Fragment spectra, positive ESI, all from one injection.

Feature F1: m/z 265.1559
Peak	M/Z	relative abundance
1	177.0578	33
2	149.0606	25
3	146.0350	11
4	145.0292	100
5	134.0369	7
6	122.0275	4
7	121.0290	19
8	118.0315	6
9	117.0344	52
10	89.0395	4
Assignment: Level 3: C14H20N2O3 | [M+H]+ | Feruloylputrescine or isomer | COc1cc(C=CC(=O)NCCCCN)ccc1O. It comes off at 0.9 min.
Peaks: 89.0395 C7H5+ (loss of C7H16N2O3); 117.0344 C8H5O+ (loss of C6H16N2O2); 145.0292 C9H5O2+ (loss of C5H16N2O); 149.0606 C9H9O2+ (loss of C5H12N2O)

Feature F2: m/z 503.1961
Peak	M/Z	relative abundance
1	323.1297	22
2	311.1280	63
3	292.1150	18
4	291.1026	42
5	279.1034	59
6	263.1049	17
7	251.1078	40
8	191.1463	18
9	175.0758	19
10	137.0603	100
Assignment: Ion formula C26H31O10+; adduct and structure open. Likely class: 2-arylbenzofuran flavonoids. It comes off at 2.4 min.
Peaks: 137.0603 C8H9O2+; 175.0758 C11H11O2+; 251.1078 C17H15O2+; 263.1049 C18H15O2+; 279.1034 C18H15O3+; 291.1026 C19H15O3+; 311.1280 C19H19O4+ (loss of C7H12O6); 323.1297 C20H19O4+ (loss of C6H12O6)

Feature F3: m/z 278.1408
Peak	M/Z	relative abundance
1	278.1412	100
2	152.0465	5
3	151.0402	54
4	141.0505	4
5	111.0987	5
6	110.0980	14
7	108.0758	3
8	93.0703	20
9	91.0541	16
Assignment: Putatively Convolidine (C15H19NO4, [M+H]+): C1CC2CC(OC(=O)c3ccc(O)c(OC)c3)CC1N2. It comes off at 1.4 min.
Peaks: 91.0541 C7H7+ (loss of C8H13NO4); 93.0703 C7H9+ (loss of C8H11NO4); 110.0980 C7H12N+ (piece *C1CC2CCC(C1)N2); 151.0402 C8H7O3+ (piece *C(=O)c1ccc(O)c(OC)c1); 278.1412 C15H20NO4+ precursor

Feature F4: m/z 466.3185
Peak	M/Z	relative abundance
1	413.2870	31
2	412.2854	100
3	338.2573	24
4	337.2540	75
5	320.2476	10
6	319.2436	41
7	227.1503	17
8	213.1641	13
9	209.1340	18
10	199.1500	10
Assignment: Level 3: C26H43NO6 | [M+H]+ | glycocholic acid or isomer | CC(CCC(=O)NCC(=O)O)C1CCC2C3C(O)CC4CC(O)CCC4(C)C3CC(O)C12C Could also be glycohyocholic acid (CC(CCC(=O)NCC(=O)O)C1CCC2C3C(O)C(O)C4CC(O)CCC4(C)C3CCC12C). It comes off at 3.6 min.
Peaks: 199.1500 C15H19+; 209.1340 C16H17+; 213.1641 C16H21+; 319.2436 C24H31+ (loss of C2H13NO6); 337.2540 C24H33O+ (loss of C2H11NO5); 412.2854 C26H38NO3+ (loss of 3 H2O)

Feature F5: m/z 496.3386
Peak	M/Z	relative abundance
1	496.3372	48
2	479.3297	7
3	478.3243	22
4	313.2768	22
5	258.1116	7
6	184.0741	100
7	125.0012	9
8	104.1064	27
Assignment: lysophosphatidylcholine; LPC 16:0; C24H50NO7P; [M+H]+. It comes off at 5.3 min.
Peaks: 104.1064 C5H14NO+; 125.0012 C2H6O4P+; 313.2768 C19H37O3+ (loss of C5H14NO4P); 496.3372 C24H51NO7P+ precursor

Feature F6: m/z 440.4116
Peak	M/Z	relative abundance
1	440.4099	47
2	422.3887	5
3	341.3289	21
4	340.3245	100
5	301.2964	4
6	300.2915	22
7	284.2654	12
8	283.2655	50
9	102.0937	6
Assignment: Ion C27H54NO3+, likely [M+H]+ of C27H53NO3; structure open. It comes off at 5.9 min.
Peaks: 283.2655 C18H35O2+ (loss of C9H19NO); 300.2915 C18H38NO2+ (loss of C9H16O); 340.3245 C21H42NO2+ (loss of C6H12O); 440.4099 C27H54NO3+ precursor
Chance of each structure for C27H53NO3 [M+H]+: 0.20 CCCCCCCCCCCCCCCC(=O)OCCN1C(C)(C)CC(O)CC1(C)C (in silico); 0.80 something else

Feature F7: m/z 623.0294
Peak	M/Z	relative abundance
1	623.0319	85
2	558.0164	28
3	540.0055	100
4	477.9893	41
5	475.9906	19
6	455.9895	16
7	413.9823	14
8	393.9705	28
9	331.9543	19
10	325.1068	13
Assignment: Unassigned. It comes off at 3.7 min.

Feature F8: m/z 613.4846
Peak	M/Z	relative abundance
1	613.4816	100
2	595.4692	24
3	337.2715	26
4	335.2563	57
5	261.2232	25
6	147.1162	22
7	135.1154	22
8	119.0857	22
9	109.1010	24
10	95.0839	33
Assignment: Ion C39H65O5+, likely [M+H]+ of C39H64O5; structure open. Likely class: Glycerolipids. It comes off at 7.8 min.
Peaks: 95.0839 C7H11+; 109.1010 C8H13+; 119.0857 C9H11+; 135.1154 C10H15+; 147.1162 C11H15+; 261.2232 C18H29O+; 335.2563 C21H35O3+; 337.2715 C21H37O3+; 595.4692 C39H63O4+ (loss of H2O); 613.4816 C39H65O5+ precursor

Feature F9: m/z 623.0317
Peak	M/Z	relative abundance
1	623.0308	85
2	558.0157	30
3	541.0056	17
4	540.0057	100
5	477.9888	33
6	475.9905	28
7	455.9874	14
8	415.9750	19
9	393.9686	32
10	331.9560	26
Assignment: Unassigned. It comes off at 5.3 min.

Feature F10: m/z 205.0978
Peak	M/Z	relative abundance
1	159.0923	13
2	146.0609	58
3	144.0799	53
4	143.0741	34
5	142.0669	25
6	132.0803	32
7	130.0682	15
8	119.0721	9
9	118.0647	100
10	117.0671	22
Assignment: Neutral formula C11H12N2O2 ([M+H]+); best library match Tryptophan, SMILES NC(Cc1c[nH]c2ccccc12)C(=O)O. It comes off at 0.8 min.
Peaks: 117.0671 C4H9N2O2+ (loss of C7H4); 118.0647 C8H8N+ (piece *c1c[nH]c2ccccc12); 132.0803 C9H10N+ (piece *Cc1c[nH]c2ccccc12); 142.0669 C10H8N+ (loss of CH5NO2); 144.0799 C10H10N+ (loss of CH3NO2); 146.0609 C9H8NO+ (loss of C2H5NO); 159.0923 C10H11N2+ tryptophan immonium

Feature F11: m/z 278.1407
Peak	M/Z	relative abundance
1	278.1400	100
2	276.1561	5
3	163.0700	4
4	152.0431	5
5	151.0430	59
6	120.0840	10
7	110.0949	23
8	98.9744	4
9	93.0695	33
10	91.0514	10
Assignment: [M+H]+ of C15H19NO4. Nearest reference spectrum Convolidine, COc1cc(C(=O)OC2CC3CCC(C2)N3)ccc1O; the fit is partial, so an isomer is as likely. It comes off at 1.8 min.
Peaks: 93.0695 C7H9+ (loss of C8H11NO4); 110.0949 C7H12N+ (loss of C8H8O4); 278.1400 C15H20NO4+ precursor

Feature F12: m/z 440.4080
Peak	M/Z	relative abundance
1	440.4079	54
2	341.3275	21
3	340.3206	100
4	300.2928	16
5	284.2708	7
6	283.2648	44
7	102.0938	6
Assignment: Ion C27H54NO3+, likely [M+H]+ of C27H53NO3; structure open. It comes off at 6.0 min.
Peaks: 283.2648 C18H35O2+ (loss of C9H19NO); 300.2928 C18H38NO2+ (loss of C9H16O); 340.3206 C21H42NO2+ (loss of C6H12O); 440.4079 C27H54NO3+ precursor
Chance of each structure for C27H53NO3 [M+H]+: 0.20 CCCCCCCCCCCCCCCC(=O)OCCN1C(C)(C)CC(O)CC1(C)C (in silico); 0.80 something else

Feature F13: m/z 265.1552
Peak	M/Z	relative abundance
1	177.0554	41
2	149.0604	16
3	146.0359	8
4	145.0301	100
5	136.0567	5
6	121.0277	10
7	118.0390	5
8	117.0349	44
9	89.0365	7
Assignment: Tentative: Feruloylputrescine (C14H20N2O3, [M+H]+), C(=Cc1ccc(O)c(OC)c1)C(=O)NCCCCN, or a close isomer. It comes off at 1.4 min.
Peaks: 89.0365 C2H5N2O2+ (loss of C12H16O); 117.0349 C8H5O+ (loss of C6H16N2O2); 145.0301 C9H5O2+ (loss of C5H16N2O); 149.0604 C9H9O2+ (loss of C5H12N2O); 177.0554 C10H9O3+ (loss of C4H12N2)

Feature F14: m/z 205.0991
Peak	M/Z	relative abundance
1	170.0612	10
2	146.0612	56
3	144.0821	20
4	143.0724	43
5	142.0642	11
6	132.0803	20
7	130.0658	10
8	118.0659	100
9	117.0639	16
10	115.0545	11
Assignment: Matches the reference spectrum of Tryptophan. Formula C11H12N2O2, ion [M+H]+, structure NC(Cc1c[nH]c2ccccc12)C(=O)O. It comes off at 1.0 min.
Peaks: 115.0545 C9H7+ (loss of C2H6N2O2); 118.0659 C8H8N+ (piece *c1c[nH]c2ccccc12); 130.0658 C9H8N+ indolylmethyl (quinolinium); 132.0803 C9H10N+ (piece *Cc1c[nH]c2ccccc12); 142.0642 C10H8N+ (loss of CH5NO2); 144.0821 C10H10N+ (loss of CH3NO2); 146.0612 C9H8NO+ (loss of C2H5NO); 170.0612 C11H8NO+ (loss of H2O + NH3)

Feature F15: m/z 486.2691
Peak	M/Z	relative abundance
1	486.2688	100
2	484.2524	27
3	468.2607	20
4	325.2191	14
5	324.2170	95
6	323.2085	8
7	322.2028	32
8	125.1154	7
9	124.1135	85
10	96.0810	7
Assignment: Ion formula C24H40NO9+; adduct and structure open. It comes off at 2.1 min.
Peaks: 96.0810 C6H10N+; 124.1135 C8H14N+; 322.2028 C18H28NO4+ (loss of C6H12O5); 324.2170 C18H30NO4+ (loss of C6H10O5); 468.2607 C24H38NO8+ (loss of H2O); 486.2688 C24H40NO9+ precursor

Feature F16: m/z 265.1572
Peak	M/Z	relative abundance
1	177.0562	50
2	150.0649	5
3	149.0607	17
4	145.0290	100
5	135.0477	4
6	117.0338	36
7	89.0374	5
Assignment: [M+H]+, C14H20N2O3, COc1cc(C=CC(=O)NCCCCN)ccc1O, Feruloylputrescine [level 2]. It comes off at 1.4 min.
Peaks: 89.0374 C7H5+ (loss of C7H16N2O3); 117.0338 C8H5O+ (loss of C6H16N2O2); 145.0290 C9H5O2+ (loss of C5H16N2O); 149.0607 C9H9O2+ (piece *C=Cc1ccc(O)c(OC)c1); 177.0562 C10H9O3+ feruloyl acylium

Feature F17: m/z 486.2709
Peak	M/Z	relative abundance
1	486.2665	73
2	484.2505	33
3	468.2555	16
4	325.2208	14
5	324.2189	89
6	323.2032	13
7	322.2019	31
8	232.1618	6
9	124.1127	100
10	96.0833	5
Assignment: Ion formula C24H40NO9+; adduct and structure open. It comes off at 2.1 min.
Peaks: 124.1127 C8H14N+; 322.2019 C18H28NO4+ (loss of C6H12O5); 324.2189 C18H30NO4+ (loss of C6H10O5); 468.2555 C24H38NO8+ (loss of H2O); 486.2665 C24H40NO9+ precursor

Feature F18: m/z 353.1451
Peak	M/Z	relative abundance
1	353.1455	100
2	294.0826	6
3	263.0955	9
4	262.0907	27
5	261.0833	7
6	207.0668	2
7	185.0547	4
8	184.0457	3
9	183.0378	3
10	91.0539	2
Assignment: Benzyltriphenylphosphonium, c1ccc(C[P+](c2ccccc2)(c2ccccc2)c2ccccc2)cc1; C25H22P, [M]+. No standard was run. Likely class: Benzene and substituted derivatives. It comes off at 3.8 min.
Peaks: 183.0378 C12H8P+ (loss of C13H14); 261.0833 C18H14P+ (loss of C7H8); 353.1455 C25H22P+ precursor
Chance of each structure for C25H22P [M]+: 0.91 Benzyltriphenylphosphonium, c1ccc(C[P+](c2ccccc2)(c2ccccc2)c2ccccc2)cc1; 0.09 something else

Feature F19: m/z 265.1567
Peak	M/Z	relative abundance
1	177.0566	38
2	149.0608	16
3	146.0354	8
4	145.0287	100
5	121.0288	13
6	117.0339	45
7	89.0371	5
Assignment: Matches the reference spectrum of Feruloylputrescine. Formula C14H20N2O3, ion [M+H]+, structure COc1cc(C=CC(=O)NCCCCN)ccc1O. It comes off at 1.0 min.
Peaks: 89.0371 C7H5+ (loss of C7H16N2O3); 117.0339 C8H5O+ (loss of C6H16N2O2); 145.0287 C9H5O2+ (loss of C5H16N2O); 149.0608 C9H9O2+ (piece *C=Cc1ccc(O)c(OC)c1); 177.0566 C10H9O3+ feruloyl acylium

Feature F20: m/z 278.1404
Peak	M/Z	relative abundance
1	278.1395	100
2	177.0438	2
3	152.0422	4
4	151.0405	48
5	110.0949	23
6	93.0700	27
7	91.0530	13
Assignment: Neutral formula C15H19NO4 ([M+H]+); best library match Convolidine, SMILES COc1cc(C(=O)OC2CC3CCC(C2)N3)ccc1O. It comes off at 1.5 min.
Peaks: 91.0530 C7H7+ (loss of C8H13NO4); 93.0700 C7H9+ (loss of C8H11NO4); 110.0949 C7H12N+ (piece *C1CC2CCC(C1)N2); 151.0405 C8H7O3+ (piece *C(=O)c1ccc(O)c(OC)c1); 278.1395 C15H20NO4+ precursor

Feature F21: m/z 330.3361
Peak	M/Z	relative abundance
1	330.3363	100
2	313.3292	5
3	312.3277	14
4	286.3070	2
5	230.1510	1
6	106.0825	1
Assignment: Ion formula C20H44NO2+; adduct and structure open. It comes off at 5.3 min.
Peaks: 312.3277 C20H42NO+ (loss of H2O); 330.3363 C20H44NO2+ precursor

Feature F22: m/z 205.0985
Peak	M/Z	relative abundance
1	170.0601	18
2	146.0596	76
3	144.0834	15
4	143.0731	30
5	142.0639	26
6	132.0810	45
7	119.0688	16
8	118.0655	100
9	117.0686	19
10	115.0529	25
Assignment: Neutral formula C11H12N2O2 ([M+H]+); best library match Tryptophan, SMILES NC(Cc1c[nH]c2ccccc12)C(=O)O. It comes off at 0.8 min.
Peaks: 115.0529 C9H7+ (loss of C2H6N2O2); 117.0686 C9H9+ (loss of C2H4N2O2); 118.0655 C8H8N+ (piece *c1c[nH]c2ccccc12); 132.0810 C9H10N+ (piece *Cc1c[nH]c2ccccc12); 142.0639 C10H8N+ (loss of CH5NO2); 146.0596 C9H8NO+ (loss of C2H5NO); 170.0601 C11H8NO+ (loss of H2O + NH3)

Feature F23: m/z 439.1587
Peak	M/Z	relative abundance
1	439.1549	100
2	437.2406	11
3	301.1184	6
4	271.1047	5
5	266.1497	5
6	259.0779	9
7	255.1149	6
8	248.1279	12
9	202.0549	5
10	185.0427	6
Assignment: Not annotated. It comes off at 1.6 min.

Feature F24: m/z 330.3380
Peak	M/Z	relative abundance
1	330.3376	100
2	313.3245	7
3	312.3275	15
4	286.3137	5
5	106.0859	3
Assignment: Ion formula C20H44NO2+; adduct and structure open. Likely class: Fatty Acyls. It comes off at 5.4 min.
Peaks: 286.3137 C18H40NO+ (loss of C2H4O); 312.3275 C20H42NO+ (loss of H2O); 330.3376 C20H44NO2+ precursor

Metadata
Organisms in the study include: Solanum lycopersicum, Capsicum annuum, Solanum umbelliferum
Instrument: micrOTOF-Q II
Material: stem
Extract: ethyl acetate:methanol:water 2:2:1
Data set: 3D Nightshades MTQ
